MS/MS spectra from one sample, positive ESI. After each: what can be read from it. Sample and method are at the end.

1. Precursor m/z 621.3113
strong (>30%): 223.051 [C11H12O3P+] 279.116 335.178 453.121 [C21H27O7P2+] 509.184 [C25H35O7P2+] 510.186 565.248 [C29H43O7P2+ (C4H8 lost)]
medium (5-30%): 99.111 102.055 131.085 [C10H11+] 144.052 147.022 147.116 163.114 167.090 169.100 [C13H13+] 171.065 [C8H11O4+] 195.054 213.125 [C8H22O4P+] 215.144 [C15H19O+] 224.053 241.061 [C11H14O4P+] 241.192 262.142 264.262 271.209 280.118 283.103 297.124 [C15H22O4P+] 336.183 397.054 454.122 455.131 477.326 585.332 621.306 [precursor]
Interpretation: Ion C33H51O7P2+, likely [M+H]+ of C33H50O7P2; structure open. Confidence 0.93. Retention 9.7 min.
Structure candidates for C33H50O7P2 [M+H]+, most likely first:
CC(C)(C)c1ccc(OP2OCC3(CO2)COP(=O)(Oc2ccc(C(C)(C)C)cc2C(C)(C)C)OC3)c(C(C)(C)C)c1 (45%)
something else (55%)

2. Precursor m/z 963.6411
strong (>30%): 464.314 482.326
medium (5-30%): 341.304 [C21H41O3+] 342.311 421.271 465.314 483.328 484.332
weak (<5%): 117.084 216.067 217.067 310.314 343.310 422.274 466.332 478.329 482.243
Interpretation: The ion is C46H97N2O14P2+. Class: Glycerophospholipids. Confidence 0.95. Retention 7.3 min.

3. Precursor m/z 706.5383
strong (>30%): 184.072
medium (5-30%): 86.119 124.999 147.011 160.118 161.139 183.827 185.076 204.179 228.207 247.227 [C14H31O3+] 258.163 281.281 331.229 360.027 588.559 668.315 703.453 703.526 704.459
weak (<5%): 86.095 99.111 177.108 255.233 [C16H31O2+] 283.258 307.259 309.285 383.377 393.089 405.878 478.330 [C24H49NO6P+] 523.541 [C35H71O2+] 614.563 668.243 704.517 706.548
Interpretation: The ion is C38H77NO8P+. Class: Glycerophospholipids. Confidence 0.97. Retention 11.2 min.

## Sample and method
Source: Homo sapiens
Mass spectrometer: maXis
Clinical group: non-cystic fibrosis
Material: sputum
Method: maXis
Time: day -66
Study: Rapid Response non-CF1
